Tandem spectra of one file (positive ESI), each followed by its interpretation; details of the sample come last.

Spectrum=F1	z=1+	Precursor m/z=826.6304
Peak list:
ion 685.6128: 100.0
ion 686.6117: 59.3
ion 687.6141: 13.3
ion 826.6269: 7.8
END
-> [M+H]+ of PE 42:3, C47H88NO8P (rule-based lipid annotation). tR 348 s. CE 20.
Peak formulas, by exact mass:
685.6128 C45H81O4+ (loss of C2H8NO4P)
686.6117 C44H80NO4+ (loss of C3H9O4P)
826.6269 precursor

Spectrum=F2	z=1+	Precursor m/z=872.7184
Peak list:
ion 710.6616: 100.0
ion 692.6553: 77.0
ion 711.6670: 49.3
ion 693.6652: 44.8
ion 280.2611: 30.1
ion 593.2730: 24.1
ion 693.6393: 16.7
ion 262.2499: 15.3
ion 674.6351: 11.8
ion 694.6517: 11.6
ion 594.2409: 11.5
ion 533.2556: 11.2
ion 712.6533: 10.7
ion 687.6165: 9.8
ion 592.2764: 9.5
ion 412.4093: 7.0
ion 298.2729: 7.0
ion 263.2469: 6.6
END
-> Ion C50H98NO10+, likely [M+H]+ of C50H97NO10; structure open. Class: Sphingolipids. (p = 0.96). tR 348 s. CE 20.
Peak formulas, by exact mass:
280.2611 C18H34NO+
298.2729 C18H36NO2+
687.6165 C41H83O7+ (loss of C9H15NO3)
692.6553 C44H86NO4+ (loss of C6H12O6)
693.6393 C44H85O5+ (loss of C6H13NO5)
694.6517 C47H84NO2+ (loss of C3H14O8)
710.6616 C44H88NO5+ (loss of C6H10O5)
712.6533 C47H86NO3+ (loss of C3H12O7)

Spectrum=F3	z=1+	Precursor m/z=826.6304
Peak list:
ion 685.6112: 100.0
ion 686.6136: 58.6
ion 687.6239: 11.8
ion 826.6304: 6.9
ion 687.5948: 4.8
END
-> PE 42:3, C47H88NO8P, [M+H]+; phosphatidylethanolamine by its class-specific fragments. tR 348 s. CE 20.
Peak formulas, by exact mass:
685.6112 C45H81O4+ (loss of C2H8NO4P)
687.5948 C44H79O5+ (loss of C3H10NO3P)
826.6304 precursor

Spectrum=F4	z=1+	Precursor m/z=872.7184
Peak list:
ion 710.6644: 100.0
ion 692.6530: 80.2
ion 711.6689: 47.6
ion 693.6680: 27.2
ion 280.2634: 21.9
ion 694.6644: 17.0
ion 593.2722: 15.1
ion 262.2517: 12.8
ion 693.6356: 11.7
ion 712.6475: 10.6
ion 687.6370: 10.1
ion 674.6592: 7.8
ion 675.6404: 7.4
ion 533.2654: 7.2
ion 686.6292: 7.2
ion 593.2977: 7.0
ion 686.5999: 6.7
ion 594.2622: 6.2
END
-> Ion C50H98NO10+, likely [M+H]+ of C50H97NO10; structure open. Class: Sphingolipids. (p = 0.94). tR 349 s. CE 20.
Peak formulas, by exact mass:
262.2517 C18H32N+
280.2634 C18H34NO+
674.6592 C48H84N+ (loss of C2H14O10)
675.6404 C48H83O+ (loss of C2H15NO9)
686.5999 C40H80NO7+ (loss of C10H18O3)
686.6292 C41H84NO6+ (loss of C9H14O4)
692.6530 C44H86NO4+ (loss of C6H12O6)
693.6356 C44H85O5+ (loss of C6H13NO5)
693.6680 C45H89O4+ (loss of C5H9NO6)
710.6644 C44H88NO5+ (loss of C6H10O5)
712.6475 C43H86NO6+ (loss of C7H12O4)

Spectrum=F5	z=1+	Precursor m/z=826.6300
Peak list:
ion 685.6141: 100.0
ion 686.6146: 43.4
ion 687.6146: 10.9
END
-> Lipid: PE 42:3 (C47H88NO8P, [M+H]+). Sum composition; the individual chains are not resolved. tR 349 s. CE 20.
Peak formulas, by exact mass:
685.6141 C45H81O4+ (loss of C2H8NO4P)

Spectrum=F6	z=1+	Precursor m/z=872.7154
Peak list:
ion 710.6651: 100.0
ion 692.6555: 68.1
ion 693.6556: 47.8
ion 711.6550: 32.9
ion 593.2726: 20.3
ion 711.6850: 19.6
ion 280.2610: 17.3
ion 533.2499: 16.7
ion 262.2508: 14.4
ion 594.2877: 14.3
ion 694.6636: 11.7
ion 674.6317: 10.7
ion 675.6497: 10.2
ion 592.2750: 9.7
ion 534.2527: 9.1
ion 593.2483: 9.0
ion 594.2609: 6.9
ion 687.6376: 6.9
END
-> Ion C50H98NO10+, likely [M+H]+ of C50H97NO10; structure open. Class: Sphingolipids. (p = 0.95). tR 349 s. CE 20.
Peak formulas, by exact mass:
262.2508 C18H32N+
280.2610 C18H34NO+
674.6317 C40H84NO6+ (loss of C10H14O4)
675.6497 C48H83O+ (loss of C2H15NO9)
692.6555 C44H86NO4+ (loss of C6H12O6)
693.6556 C48H85O2+ (loss of C2H13NO8)
710.6651 C44H88NO5+ (loss of C6H10O5)
711.6550 C44H87O6+ (loss of C6H11NO4)
711.6850 C45H91O5+ (loss of C5H7NO5)

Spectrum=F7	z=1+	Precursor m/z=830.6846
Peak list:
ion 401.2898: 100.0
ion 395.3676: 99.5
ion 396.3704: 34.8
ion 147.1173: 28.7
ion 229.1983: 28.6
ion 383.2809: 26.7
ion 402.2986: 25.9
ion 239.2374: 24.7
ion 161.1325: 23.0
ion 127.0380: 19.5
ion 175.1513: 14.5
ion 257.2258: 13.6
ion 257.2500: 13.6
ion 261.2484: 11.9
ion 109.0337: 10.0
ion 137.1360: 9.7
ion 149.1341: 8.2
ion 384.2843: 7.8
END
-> Ion formula C51H92NO7+; adduct and structure open. Class: Steroids and steroid derivatives. (p = 1.00). tR 349 s. CE 20.
Peak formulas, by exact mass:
127.0380 C6H7O3+
147.1173 C11H15+
149.1341 C11H17+
161.1325 C12H17+
239.2374 C16H31O+
257.2258 C19H29+
257.2500 C16H33O2+
383.2809 C22H39O5+
395.3676 C29H47+
401.2898 C22H41O6+
402.2986 C25H40NO3+

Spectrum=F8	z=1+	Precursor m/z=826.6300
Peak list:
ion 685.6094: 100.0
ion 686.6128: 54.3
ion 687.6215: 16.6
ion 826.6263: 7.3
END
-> PE 42:3, C47H88NO8P, [M+H]+; phosphatidylethanolamine by its class-specific fragments. Only the total of carbons and double bonds is known. tR 349 s. CE 20.
Peak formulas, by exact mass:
685.6094 C45H81O4+ (loss of C2H8NO4P)
826.6263 precursor

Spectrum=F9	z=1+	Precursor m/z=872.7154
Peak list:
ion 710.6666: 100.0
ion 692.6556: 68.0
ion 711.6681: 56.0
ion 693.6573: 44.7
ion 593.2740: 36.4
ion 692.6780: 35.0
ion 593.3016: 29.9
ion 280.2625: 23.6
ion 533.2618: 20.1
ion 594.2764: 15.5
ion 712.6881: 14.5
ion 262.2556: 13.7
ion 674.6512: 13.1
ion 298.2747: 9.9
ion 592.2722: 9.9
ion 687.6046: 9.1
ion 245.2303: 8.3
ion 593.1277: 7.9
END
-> Ion C50H98NO10+, likely [M+H]+ of C50H97NO10; structure open. Class: Sphingolipids. (p = 0.94). tR 350 s. CE 20.
Peak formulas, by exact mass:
262.2556 C18H32N+
280.2625 C18H34NO+
298.2747 C18H36NO2+
674.6512 C44H84NO3+ (loss of C6H14O7)
692.6556 C44H86NO4+ (loss of C6H12O6)
692.6780 C48H86NO+ (loss of C2H12O9)
693.6573 C48H85O2+ (loss of C2H13NO8)
710.6666 C44H88NO5+ (loss of C6H10O5)
711.6681 C48H87O3+ (loss of C2H11NO7)
712.6881 C44H90NO5+ (loss of C6H8O5)

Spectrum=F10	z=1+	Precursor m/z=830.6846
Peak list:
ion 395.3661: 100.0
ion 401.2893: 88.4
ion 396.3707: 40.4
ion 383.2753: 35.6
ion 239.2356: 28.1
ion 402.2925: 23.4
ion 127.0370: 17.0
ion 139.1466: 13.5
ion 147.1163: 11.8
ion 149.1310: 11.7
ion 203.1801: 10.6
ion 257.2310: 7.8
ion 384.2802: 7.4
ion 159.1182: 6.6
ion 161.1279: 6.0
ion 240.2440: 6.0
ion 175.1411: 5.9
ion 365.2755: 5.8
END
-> Level 3: C51H88O7 | [M+NH4]+ | CCCCCCCCCCCCCCCC(=O)OCC1OC(OC2CCC3(C)C(=CCC4C3CCC3(C)C(C(C)C=CC(CC)C(C)C)CCC43)C2)C(O)C(O)C1O or isomer Chain, branch and double-bond positions are not determined. tR 350 s. CE 20.
Peak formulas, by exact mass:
139.1466 C10H19+
147.1163 C11H15+
149.1310 C11H17+
159.1182 C12H15+
203.1801 C15H23+
239.2356 C16H31O+
395.3661 C29H47+
401.2893 C22H41O6+

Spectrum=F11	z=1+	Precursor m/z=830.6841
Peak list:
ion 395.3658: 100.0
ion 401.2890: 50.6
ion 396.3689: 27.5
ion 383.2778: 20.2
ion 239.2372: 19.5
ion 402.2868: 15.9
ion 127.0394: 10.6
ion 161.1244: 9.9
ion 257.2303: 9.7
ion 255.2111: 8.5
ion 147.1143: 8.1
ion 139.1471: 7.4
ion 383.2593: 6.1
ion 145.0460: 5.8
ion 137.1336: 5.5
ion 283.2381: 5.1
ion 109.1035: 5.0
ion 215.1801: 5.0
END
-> [M+NH4]+ of C51H88O7; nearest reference CC(C)C(C=CC(C)C1CCC2C3CC=C4CC(OC5OC(COC(=O)CCCCCCCCCCCCCCC)C(O)C(O)C5O)CCC4(C)C3CCC12C)CC, or a close isomer. Branching and double-bond position are not determined by this spectrum. Belongs to Lipids and lipid-like molecules > Steroids and steroid derivatives. tR 350 s. CE 20.
Peak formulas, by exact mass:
127.0394 C6H7O3+
137.1336 C10H17+
139.1471 C10H19+
215.1801 C16H23+
239.2372 C16H31O+
255.2111 C19H27+
383.2778 C22H39O5+
395.3658 C29H47+
401.2890 C22H41O6+
402.2868 C21H40NO6+

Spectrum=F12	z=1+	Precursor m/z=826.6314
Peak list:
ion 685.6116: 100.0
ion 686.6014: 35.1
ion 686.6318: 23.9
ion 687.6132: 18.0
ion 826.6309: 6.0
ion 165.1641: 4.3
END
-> phosphatidylethanolamine; PE 42:3; C47H88NO8P; [M+H]+. Sum composition; the individual chains are not resolved. tR 350 s. CE 20.
Peak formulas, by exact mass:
165.1641 C12H21+
685.6116 C45H81O4+ (loss of C2H8NO4P)
826.6309 precursor

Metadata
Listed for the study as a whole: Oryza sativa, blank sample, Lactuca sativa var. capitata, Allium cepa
Instrument: Waters Xevo G2 Q-Tof
Run details: growth med: soil (promix and vermiculite); organism: Momordica charantia var. pavel; cultivar: Hakujugemu; tissue: leaf, stem
Dataset: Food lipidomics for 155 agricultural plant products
